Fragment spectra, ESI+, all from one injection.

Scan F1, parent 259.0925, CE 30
#1 81.0454 85 (C4H5N2+)
#2 127.0505 999 (C5H7N2O2+)
Assignment: Likely formula C10H14N2O6 ([M+H]+, ion C10H15N2O6+). (p = 0.97). RT 620 s.
Ranked candidates for C10H14N2O6 [M+H]+: Imidazoleacetic acid riboside, O=C(O)Cc1cn(C2OC(CO)C(O)C2O)cn1 (0.45) | something else (0.55)

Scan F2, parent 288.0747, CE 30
#1 70.0659 30
#2 85.0290 21
#3 88.0763 187
#4 97.0290 294 (C5H5O2+)
#5 106.0867 235
#6 109.0288 24 (C6H5O2+)
#7 115.0393 46
#8 126.0222 412 (C2H8NO3S+)
#9 127.0392 62 (C6H7O3+)
#10 138.0221 611 (C3H8NO3S+)
#11 143.0579 41
#12 164.0376 25 (C5H10NO3S+)
#13 168.0326 157 (C4H10NO4S+)
#14 175.1191 50
#15 180.0326 42 (C5H10NO4S+)
#16 192.0326 92 (C6H10NO4S+)
#17 204.0327 271 (C7H10NO4S+)
#18 227.2007 84
#19 234.0432 67 (C8H12NO5S+)
#20 252.0538 999 (C8H14NO6S+)
#21 270.0644 895 (C8H16NO7S+)
Assignment: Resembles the [M+H]+ spectrum of a known compound (O=S(=O)(O)CCNCC(O)C(O)C(O)CO, m/z 260.0798); the precursor differs by +CO. Formula C8H17NO8S, [M+H]+. The scaffold is a hypothesis. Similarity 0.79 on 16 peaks. RT 621 s.

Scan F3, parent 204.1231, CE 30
#1 60.0815 159 (C3H10N+)
#2 84.0450 91 (C4H6NO+)
#3 85.0291 999 (C4H5O2+)
#4 130.0501 50 (C5H8NO3+)
#5 144.1020 47 (C7H14NO2+)
#6 145.0497 226 (C6H9O4+)
#7 187.0714 99
#8 204.1232 516 (precursor)
Assignment: The ion is C9H18NO4+. Class: Carboxylic acids and derivatives. (p = 1.00). RT 622 s.

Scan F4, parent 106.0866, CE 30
#1 58.0659 999 (C3H8N+)
#2 62.0608 23
#3 70.0658 329 (C4H8N+)
#4 88.0763 426 (C4H10NO+)
#5 89.0842 176
#6 106.0867 902 (precursor)
Assignment: Likely formula C4H11NO2 ([M+H]+, ion C4H12NO2+). (p = 0.99). RT 622 s.
Ranked candidates for C4H11NO2 [M+H]+: Diethanolamine, OCCNCCO (0.20) | something else (0.80)

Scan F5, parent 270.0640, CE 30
#1 69.0342 35
#2 81.0341 37 (C5H5O+)
#3 85.0290 35
#4 97.0290 547 (C5H5O2+)
#5 108.0118 26 (C2H6NO2S+)
#6 109.0288 35
#7 115.0393 55 (C5H7O3+)
#8 120.0117 35 (C3H6NO2S+)
#9 126.0222 359 (C2H8NO3S+)
#10 127.0392 100
#11 138.0221 999 (C3H8NO3S+)
#12 143.0578 125
#13 152.0377 21 (C4H10NO3S+)
#14 164.0376 55 (C5H10NO3S+)
#15 166.0169 38
#16 168.0326 155 (C4H10NO4S+)
#17 180.0325 75 (C5H10NO4S+)
#18 192.0326 127 (C6H10NO4S+)
#19 204.0327 378 (C7H10NO4S+)
#20 206.0483 21 (C7H12NO4S+)
#21 208.0274 21
#22 210.0432 20 (C6H12NO5S+)
#23 216.0327 23 (C8H10NO4S+)
#24 234.0432 84 (C8H12NO5S+)
#25 252.0538 912 (C8H14NO6S+)
#26 270.0643 360 (precursor)
Assignment: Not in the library, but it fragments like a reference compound (O=C(O)C(O)C(O)C(O)C(O)CNCCS(=O)(=O)O) offset by -34.0055 = -H2O2. Likely C8H15NO7S, observed as [M+H]+. The scaffold is a hypothesis. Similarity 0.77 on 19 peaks. Possibly an in-source product of F2. RT 622 s.

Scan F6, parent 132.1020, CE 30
#1 68.0502 315 (C4H6N+)
#2 70.0658 161 (C4H8N+)
#3 71.0498 122 (C4H7O+)
#4 86.0607 999 (C4H8NO+)
#5 86.0970 28
#6 87.0559 23
#7 90.0555 569 (C3H8NO2+)
#8 96.0813 127 (C6H10N+)
#9 114.0553 22
#10 114.0917 126 (C6H12NO+)
#11 132.1021 579 (precursor)
Assignment: Likely formula C6H13NO2 ([M+H]+, ion C6H14NO2+). (p = 0.96). RT 622 s.
Ranked candidates for C6H13NO2 [M+H]+: 2-(propan-2-ylamino)propanoic acid, CC(C)NC(C)C(=O)O (0.06) | Leucine, CC(C)CC(N)C(=O)O (0.05) | Isoleucine, CCC(C)C(N)C(=O)O (0.04) | something else (0.85)

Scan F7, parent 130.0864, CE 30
#1 70.0659 999 (C4H8N+)
#2 83.0609 21
#3 84.0449 24
#4 84.0644 92
#5 84.0814 47 (C5H10N+)
#6 130.0865 274 (precursor)
Assignment: The ion is C6H12NO2+. (p = 1.00). RT 623 s.
Ranked candidates for C6H11NO2 [M+H]+: O=C(O)CC1CCCN1 (0.11) | something else (0.89)

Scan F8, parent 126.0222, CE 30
#1 108.0118 548 (C2H6NO2S+)
#2 108.9958 27 (C2H5O3S+)
#3 109.0765 153
#4 126.0222 999 (precursor)
Assignment: [M+H]+ of C2H7NO3S: Taurine, NCCS(=O)(=O)O. Class: Organic sulfonic acids and derivatives. (p = 0.94). RT 623 s.
Ranked candidates for C2H7NO3S [M+H]+: Taurine, NCCS(=O)(=O)O (0.94) | something else (0.06)

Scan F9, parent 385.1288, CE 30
#1 88.0222 103 (C3H6NS+)
#2 97.0289 24 (C5H5O2+)
#3 134.0273 999 (C4H8NO2S+ (piece *SCCC(N)C(=O)O))
#4 136.0620 980 (C5H6N5+ protonated adenine)
#5 250.0744 34 (C9H16NO5S+ (piece *C1OC(CSCCC(N)C(=O)O)C(O)C1O))
Assignment: Putatively S-adenosylhomocysteine (C14H20N6O5S, [M+H]+): c12ncnc(N)c1ncn2C1OC(CSCCC(N)C(=O)O)C(O)C1O. RT 623 s.

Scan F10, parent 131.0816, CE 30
#1 70.0658 374 (C4H8N+)
#2 71.0691 522
#3 86.0609 311 (C4H8NO+)
#4 90.0491 250
#5 90.0555 999 (C3H8NO2+)
#6 113.0715 365 (C5H9N2O+)
Assignment: The ion is C5H11N2O2+. (p = 0.99). RT 623 s.

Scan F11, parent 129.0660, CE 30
#1 59.0611 96 (C2H7N2+)
#2 83.0610 999 (C4H7N2+)
#3 88.0400 75 (C3H6NO2+)
#4 100.0398 147 (C4H6NO2+)
#5 101.0714 62 (C4H9N2O+)
#6 129.0661 547 (precursor)
Assignment: Likely formula C5H8N2O2 ([M+H]+, ion C5H9N2O2+). Class: Carboxylic acids and derivatives. (p = 0.85). RT 624 s.
Ranked candidates for C5H8N2O2 [M+H]+: 1,2,5,6-tetrahydropyrimidine-6-carboxylic acid, O=C(O)C1CC=NCN1 (0.10) | 1,2,3,6-tetrahydropyrazine-2-carboxylic acid, O=C(O)C1CN=CCN1 (0.08) | something else (0.82)

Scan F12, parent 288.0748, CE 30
#1 88.0763 59
#2 97.0290 274 (C5H5O2+)
#3 106.0867 71
#4 115.0393 46
#5 126.0222 335 (C2H8NO3S+)
#6 127.0392 66 (C6H7O3+)
#7 138.0221 563 (C3H8NO3S+)
#8 143.0578 39
#9 168.0327 96 (C4H10NO4S+)
#10 175.1191 50
#11 180.0327 34 (C5H10NO4S+)
#12 192.0327 82 (C6H10NO4S+)
#13 204.0327 252 (C7H10NO4S+)
#14 227.2007 31
#15 234.0433 61 (C8H12NO5S+)
#16 252.0539 999 (C8H14NO6S+)
#17 270.0644 884 (C8H16NO7S+)
Assignment: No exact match. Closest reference: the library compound, O=S(=O)(O)CCNCC(O)C(O)C(O)CO ([M+H]+ 260.0798), shifted by +27.9949 (+CO). Formula C8H17NO8S, [M+H]+. The formula is firmer than the structure. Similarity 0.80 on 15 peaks. RT 625 s.

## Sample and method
Source: Mus musculus
MS platform: Thermo Q Exactive HF-X Orbitrap
Study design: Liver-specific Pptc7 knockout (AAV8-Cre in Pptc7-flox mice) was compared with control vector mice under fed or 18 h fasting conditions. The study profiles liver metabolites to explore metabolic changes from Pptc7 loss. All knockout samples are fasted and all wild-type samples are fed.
Genotype: wild type
Material: Liver
Treatment: fed (control)
Method: HILIC positive mode
Extract: acetonitrile/methanol/water 4/4/2
Data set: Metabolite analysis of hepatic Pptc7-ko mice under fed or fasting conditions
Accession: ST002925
